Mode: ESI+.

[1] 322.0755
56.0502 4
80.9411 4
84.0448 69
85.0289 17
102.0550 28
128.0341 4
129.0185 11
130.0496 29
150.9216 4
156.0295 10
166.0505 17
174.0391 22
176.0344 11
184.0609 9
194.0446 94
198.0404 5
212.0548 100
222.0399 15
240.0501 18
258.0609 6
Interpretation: Ion C11H16NO10+, likely [M+H]+ of C11H15NO10; structure open. Likely class: Carboxylic acids and derivatives. It comes off at 758 s. Collision energy 35.
Possible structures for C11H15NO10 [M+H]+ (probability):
  0.30 O=C(O)CCC(NC(=O)CC(O)(CC(=O)O)C(=O)O)C(=O)O
  0.23 O=C(O)CCC(NC(=O)C(O)(CC(=O)O)CC(=O)O)C(=O)O
  0.05 NC(CCC(=O)O)C(=O)OC(CC(=O)O)(CC(=O)O)C(=O)O
  0.42 other

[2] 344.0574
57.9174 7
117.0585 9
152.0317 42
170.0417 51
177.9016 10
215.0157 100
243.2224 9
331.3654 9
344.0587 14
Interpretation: Ion C11H15NNaO10+, likely [M+Na]+ of C11H15NO10; structure open. Likely class: Carboxylic acids and derivatives. It comes off at 758 s. Collision energy 35.
Possible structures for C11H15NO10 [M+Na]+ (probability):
  0.16 O=C(O)CCC(NC(=O)CC(O)(CC(=O)O)C(=O)O)C(=O)O
  0.05 O=C(O)CCC(NC(=O)C(O)(CC(=O)O)CC(=O)O)C(=O)O
  0.05 NC(CCC(=O)OC(CC(=O)O)(CC(=O)O)C(=O)O)C(=O)O
  0.04 NC(CCC(=O)O)C(=O)OC(CC(=O)O)(CC(=O)O)C(=O)O
  0.70 other

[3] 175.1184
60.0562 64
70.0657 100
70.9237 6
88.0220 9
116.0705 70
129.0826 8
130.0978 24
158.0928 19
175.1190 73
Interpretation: C6H14N4O2, seen as [M+H]+. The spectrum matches Arginine, NC(N)=NCCCC(N)C(=O)O (MSI level 2). It comes off at 791 s. Collision energy 35.

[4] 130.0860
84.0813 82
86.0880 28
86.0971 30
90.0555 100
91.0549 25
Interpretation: The ion is C6H12NO2+. Likely class: Carboxylic acids and derivatives. It comes off at 794 s. Collision energy 35.
Possible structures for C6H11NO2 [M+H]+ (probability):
  0.12 2-(prop-1-en-2-ylamino)propanoic acid, C=C(C)NC(C)C(=O)O
  0.03 Pipecolic acid, O=C(O)C1CCCCN1
  0.85 other

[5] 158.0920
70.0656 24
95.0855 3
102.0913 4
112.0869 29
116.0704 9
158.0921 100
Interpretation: Ion C6H12N3O2+, likely [M+H]+ of C6H11N3O2; structure open. Likely class: Carboxylic acids and derivatives. It comes off at 804 s. Collision energy 35.
Possible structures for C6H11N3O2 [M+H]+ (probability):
  0.10 NC1=NCCCC(C(=O)O)N1
  0.90 other

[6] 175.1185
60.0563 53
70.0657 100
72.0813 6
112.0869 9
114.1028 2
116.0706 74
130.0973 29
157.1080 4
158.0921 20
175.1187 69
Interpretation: Putatively Arginine (C6H14N4O2, [M+H]+): C(N)(CCCN=C(N)N)C(=O)O. Compound class: Organic acids and derivatives / Carboxylic acids and derivatives. It comes off at 813 s. Collision energy 35.

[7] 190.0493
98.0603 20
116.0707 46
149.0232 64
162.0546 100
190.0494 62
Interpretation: The ion is C10H8NO3+. It comes off at 823 s. Collision energy 35.

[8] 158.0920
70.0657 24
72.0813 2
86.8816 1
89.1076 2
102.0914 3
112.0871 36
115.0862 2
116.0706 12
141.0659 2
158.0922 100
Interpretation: Ion C6H12N3O2+, likely [M+H]+ of C6H11N3O2; structure open. It comes off at 826 s. Collision energy 35.
Possible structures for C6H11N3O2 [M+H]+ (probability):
  0.16 NC1=NCCCC(C(=O)O)N1
  0.84 other

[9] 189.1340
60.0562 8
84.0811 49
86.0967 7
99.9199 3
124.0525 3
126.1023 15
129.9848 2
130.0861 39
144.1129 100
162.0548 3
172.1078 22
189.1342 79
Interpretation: Neutral formula C7H16N4O2 ([M+H]+); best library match Homoarginine, SMILES N=C(N)NCCCCC(N)C(=O)O. No standard was run, so an isomer is possible. Class: Organic acids and derivatives > Carboxylic acids and derivatives. It comes off at 856 s. Collision energy 35.

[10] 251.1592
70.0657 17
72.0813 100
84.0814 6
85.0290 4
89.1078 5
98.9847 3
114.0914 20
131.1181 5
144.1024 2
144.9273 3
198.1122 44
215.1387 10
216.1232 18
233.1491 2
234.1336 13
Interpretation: Ion C10H23N2O5+, likely [M+H]+ of C10H22N2O5; structure open. Likely class: Organooxygen compounds. It comes off at 866 s. Collision energy 35.
Possible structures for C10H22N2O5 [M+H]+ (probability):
  0.05 NCCCCNCC(=O)C(O)C(O)C(O)CO (in silico)
  0.04 NCCCCNC1C(O)OC(CO)C(O)C1O (in silico)
  0.04 NCCCCNCC1(O)OC(CO)C(O)C1O (in silico)
  0.03 NCCCCNC(C=O)C(O)C(O)C(O)CO (in silico)
  0.84 other

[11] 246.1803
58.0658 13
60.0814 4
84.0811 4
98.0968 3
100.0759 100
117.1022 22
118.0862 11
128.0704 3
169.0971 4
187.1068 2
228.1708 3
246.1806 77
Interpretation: Ion C11H24N3O3+, likely [M]+ of C11H24N3O3; structure open. It comes off at 872 s. Collision energy 35.
Possible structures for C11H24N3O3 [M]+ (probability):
  0.22 C[N+](C)(C)CC(=O)NCCCCC(N)C(=O)O
  0.12 C[N+](C)(C)CC(=O)NC(CCCCN)C(=O)O (in silico)
  0.66 other

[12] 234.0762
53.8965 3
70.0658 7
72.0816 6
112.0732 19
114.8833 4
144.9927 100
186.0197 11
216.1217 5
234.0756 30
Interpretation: Ion C7H17NNaO4S+, likely [M+Na]+ of C7H17NO4S; structure open. Likely class: Organic sulfonic acids and derivatives. It comes off at 876 s. Collision energy 35.
Possible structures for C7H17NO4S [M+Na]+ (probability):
  0.33 C[N+](C)(CCO)CCCS(=O)(=O)[O-]
  0.05 3-[2-hydroxypropyl(methyl)amino]propane-1-sulfonic acid, CC(O)CN(C)CCCS(=O)(=O)O
  0.03 CC[N+]([O-])(CC)CCCS(=O)(=O)O (in silico)
  0.59 other

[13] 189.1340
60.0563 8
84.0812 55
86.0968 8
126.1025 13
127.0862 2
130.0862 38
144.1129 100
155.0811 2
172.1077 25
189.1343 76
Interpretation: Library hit: Homoarginine; C7H16N4O2; [M+H]+; N=C(N)NCCCCC(N)C(=O)O. Regioisomers cannot be ruled out by MS2. It comes off at 879 s. Collision energy 35.

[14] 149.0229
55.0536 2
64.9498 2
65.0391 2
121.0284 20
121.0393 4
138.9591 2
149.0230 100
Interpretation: The ion is C8H5O3+. It comes off at 1025 s. Collision energy 35.

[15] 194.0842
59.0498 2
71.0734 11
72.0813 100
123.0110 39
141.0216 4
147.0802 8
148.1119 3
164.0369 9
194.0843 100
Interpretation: Best ion formula, uncertain: C7H16NO3S+. It comes off at 1241 s. Collision energy 35.

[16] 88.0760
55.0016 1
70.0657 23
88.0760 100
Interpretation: Ion C4H10NO+, likely [M+H]+ of C4H9NO; structure open. It comes off at 1297 s. Collision energy 35.
Possible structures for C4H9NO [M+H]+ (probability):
  0.19 2-(1-Aziridinyl)ethanol, OCCN1CC1
  0.06 Isobutyramide, CC(C)C(N)=O
  0.03 Dimethylacetamide, CC(=O)N(C)C
  0.72 other

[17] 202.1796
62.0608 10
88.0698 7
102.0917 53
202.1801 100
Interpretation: The ion is C11H24NO2+. It comes off at 1352 s. Collision energy 35.
Possible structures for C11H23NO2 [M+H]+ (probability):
  0.35 4-Hydroxy-1-(2-hydroxyethyl)-2,2,6,6-tetramethylpiperidine, CC1(C)CC(O)CC(C)(C)N1CCO
  0.65 other

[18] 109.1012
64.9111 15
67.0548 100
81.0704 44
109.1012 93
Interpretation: The ion is C8H13+. It comes off at 1358 s. Collision energy 35.

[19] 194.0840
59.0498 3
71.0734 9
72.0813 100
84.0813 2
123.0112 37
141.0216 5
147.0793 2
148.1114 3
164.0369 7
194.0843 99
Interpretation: Best ion formula, uncertain: C7H16NO3S+. It comes off at 1365 s. Collision energy 35.

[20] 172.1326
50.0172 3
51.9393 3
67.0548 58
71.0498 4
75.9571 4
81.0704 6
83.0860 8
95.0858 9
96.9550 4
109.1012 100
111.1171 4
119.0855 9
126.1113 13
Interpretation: The ion is C9H18NO2+. It comes off at 1392 s. Collision energy 35.

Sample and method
Organism or sample type: Mus musculus
Instrument: Thermo Q Exactive Orbitrap
Sample: genotype: Akita (diabetic dam); method: HILIC, polarity switching, 13C-glucose tracing; material: placenta; chromatography: HILIC; SeQuant ZIC-HILIC (150 x 2.1mm,5um)
Study: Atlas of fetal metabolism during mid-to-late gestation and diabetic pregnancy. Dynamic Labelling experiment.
